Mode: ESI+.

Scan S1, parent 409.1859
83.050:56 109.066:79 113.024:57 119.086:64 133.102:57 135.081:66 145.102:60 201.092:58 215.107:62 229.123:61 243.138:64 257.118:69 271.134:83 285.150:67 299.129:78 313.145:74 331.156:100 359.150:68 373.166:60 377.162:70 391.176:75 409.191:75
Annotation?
No annotation. tR 7.9 min.

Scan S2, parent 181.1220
71.050:8[C4H7O+] 79.055:16[C6H7+] 81.071:10[C6H9+] 93.071:26[C7H9+] 95.050:75[C6H7O+] 95.086:14[C7H11+] 97.066:24[C6H9O+] 99.045:9[C5H7O2+] 105.071:27[C8H9+] 107.050:9[C7H7O+] 107.086:17[C8H11+] 119.086:31[C9H11+] 121.065:16[C8H9O+] 121.102:89 123.081:100 125.060:9[C7H9O2+] 135.081:8 135.117:17[C10H15+] 139.112:14[C9H15O+] 145.101:25 163.112:47[C11H15O+] 181.123:33[precursor]
Identity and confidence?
Composition C11H17O2+; not identified further. tR 7.6 min.

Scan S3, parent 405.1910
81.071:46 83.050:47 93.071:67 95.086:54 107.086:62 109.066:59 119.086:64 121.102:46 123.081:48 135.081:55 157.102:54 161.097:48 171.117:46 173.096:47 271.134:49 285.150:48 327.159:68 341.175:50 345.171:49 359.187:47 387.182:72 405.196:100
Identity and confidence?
No annotation. tR 7.9 min.

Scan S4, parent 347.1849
81.071:49[C6H9+] 83.050:41[C5H7O+] 93.071:53[C7H9+] 95.086:47[C7H11+] 107.086:59[C8H11+] 109.066:43[C7H9O+] 119.086:45[C9H11+] 135.081:46 156.103:45 157.102:57[C12H13+] 171.117:58[C13H15+] 199.113:51[C14H15O+] 227.108:54[C15H15O2+] 227.143:41 241.123:56[C16H17O2+] 287.130:48[C17H19O4+] 287.165:44[C18H23O3+] 301.144:43[C18H21O4+] 301.181:51[C19H25O3+] 329.138:47 329.175:75[C20H25O4+] 347.188:100[precursor]
What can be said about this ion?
Composition C20H27O5+; not identified further. tR 7.9 min.

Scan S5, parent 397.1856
107.086:78[C8H11+] 109.066:81[C7H9O+] 119.086:70[C9H11+] 145.102:69 161.096:73[C11H13O+] 171.117:71[C13H15+] 173.097:78[C12H13O+] 199.113:69[C14H15O+] 203.107:72[C13H15O2+] 215.108:74[C14H15O2+] 217.087:68[C13H13O3+] 227.108:71 231.102:82[C14H15O3+] 241.123:72 245.118:84[C15H17O3+] 259.134:94[C16H19O3+] 273.113:72 301.144:100[C18H21O4+] 319.155:88[C18H23O5+] 347.150:69[C19H23O6+] 361.165:70[C20H25O6+] 379.178:77[C20H27O7+]
Best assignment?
Likely formula C20H28O8 ([M+H]+, ion C20H29O8+). tR 7.7 min.

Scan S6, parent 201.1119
67.055:2 79.055:7[C6H7+] 81.071:12[C6H9+] 95.086:21[C7H11+] 105.071:20[C8H9+] 107.086:2 109.065:2 122.105:3 123.081:100 124.084:8 133.065:7[C9H9O+] 141.091:6[C8H13O2+] 145.101:2 151.076:95[C9H11O2+] 152.079:8 169.086:4[C9H13O3+] 170.097:4 171.104:8 173.096:2 183.102:5[C10H15O3+]
Identity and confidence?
Composition C10H17O4+; not identified further. tR 7.7 min.

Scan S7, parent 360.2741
69.071:12[C5H9+] 81.071:17[C6H9+] 93.071:8[C7H9+] 95.086:40[C7H11+] 98.097:9[C6H12N+] 99.081:15[C6H11O+] 107.086:10[C8H11+] 119.086:8[C9H11+] 123.081:26 135.117:8[C10H15+] 140.107:59[C8H14NO+] 155.107:19[C9H15O2+] 158.118:100[C8H16NO2+] 172.134:58[C9H18NO2+] 190.144:61[C9H20NO3+] 255.139:8 301.144:9 315.160:9 324.254:39[C19H34NO3+] 342.264:56[C19H36NO4+] 343.155:9 343.268:8
Annotation?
Likely formula C19H37NO5 ([M+H]+, ion C19H38NO5+). tR 7.6 min.

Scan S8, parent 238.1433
85.029:6[C4H5O2+] 95.086:4[C7H11+] 107.086:5[C8H11+] 109.066:5[C7H9O+] 109.102:5[C8H13+] 111.045:12[C6H7O2+] 111.081:4[C7H11O+] 119.086:4[C9H11+] 123.081:4 125.097:7[C8H13O+] 133.102:4 137.096:8[C9H13O+] 161.096:6[C11H13O+] 163.076:4[C10H11O2+] 179.107:19[C11H15O2+] 193.123:3[C12H17O2+] 197.118:3[C11H17O3+] 207.102:11[C12H15O3+] 220.133:7[C13H18NO2+] 221.118:7[C13H17O3+] 222.113:6[C12H16NO3+] 238.144:100[precursor]
Which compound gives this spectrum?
Composition C13H20NO3+; not identified further. tR 7.7 min.

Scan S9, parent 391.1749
95.086:46[C7H11+] 107.086:53[C8H11+] 109.066:53[C7H9O+] 119.086:46[C9H11+] 123.081:45 145.102:44 149.024:100[C8H5O3+] 211.114:47[C15H15O+] 225.129:46[C16H17O+] 243.139:45[C16H19O2+] 253.125:51 267.139:49[C18H19O2+] 271.135:63[C17H19O3+] 285.150:67[C18H21O3+] 295.134:44[C19H19O3+] 313.145:85[C19H21O4+] 327.161:46[C20H23O4+] 331.156:66[C19H23O5+] 345.172:57[C20H25O5+] 359.152:45[C20H23O6+] 373.164:81 391.175:99[precursor]
What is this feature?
Composition C21H27O7+; not identified further. tR 7.8 min.

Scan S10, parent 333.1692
95.086:29[C7H11+] 119.086:31[C9H11+] 135.081:27 145.102:27 157.102:34[C12H13+] 159.117:29[C12H15+] 171.117:36[C13H15+] 173.097:30[C12H13O+] 185.097:28[C13H13O+] 185.133:29[C14H17+] 213.092:29[C14H13O2+] 213.128:33[C15H17O+] 227.108:35[C15H15O2+] 227.143:32[C16H19O+] 241.123:30[C16H17O2+] 255.140:33 269.154:32[C18H21O2+] 273.113:31[C16H17O4+] 273.149:37[C17H21O3+] 287.165:49[C18H23O3+] 315.160:55[C19H23O4+] 333.171:100[precursor]
Which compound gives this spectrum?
Composition C19H25O5+; not identified further. tR 7.9 min.

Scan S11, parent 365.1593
107.086:54[C8H11+] 111.045:62[C6H7O2+] 119.086:59[C9H11+] 157.102:58[C12H13+] 173.096:57[C12H13O+] 199.112:76[C14H15O+] 213.092:55[C14H13O2+] 217.123:62[C14H17O2+] 227.107:76[C15H15O2+] 241.123:60[C16H17O2+] 245.117:80[C15H17O3+] 259.134:76[C16H19O3+] 273.113:62[C16H17O4+] 287.129:88[C17H19O4+] 287.165:60[C18H23O3+] 305.139:77[C17H21O5+] 319.155:59[C18H23O5+] 329.176:56 333.135:56[C18H21O6+] 347.149:78[C19H23O6+] 347.187:75 365.160:100[precursor]
Identity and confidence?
Composition C19H25O7+; not identified further. tR 7.8 min.

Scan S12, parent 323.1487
69.071:100[C5H9+] 101.060:50[C5H9O2+] 118.087:37 130.087:24 175.112:17[C12H15O+] 184.134:30 186.150:22 189.091:19[C12H13O2+] 203.107:24[C13H15O2+] 217.050:17 217.123:28[C14H17O2+] 231.102:18[C14H15O3+] 235.061:25[C12H11O5+] 245.118:31[C15H17O3+] 252.196:19 254.212:45 259.061:27 263.128:21 277.071:51 291.088:21 305.139:22 323.150:24[precursor]
Which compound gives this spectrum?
Likely formula C17H22O6 ([M+H]+, ion C17H23O6+). tR 7.7 min.

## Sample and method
Source given for the study: environmental samples
Preparation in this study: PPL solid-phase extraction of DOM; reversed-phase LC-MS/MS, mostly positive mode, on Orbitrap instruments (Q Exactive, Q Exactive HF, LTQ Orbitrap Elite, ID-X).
Extract: PPL solid-phase extraction
Material: marine dissolved organic matter, PPL extract
Method: laboratory 12
Data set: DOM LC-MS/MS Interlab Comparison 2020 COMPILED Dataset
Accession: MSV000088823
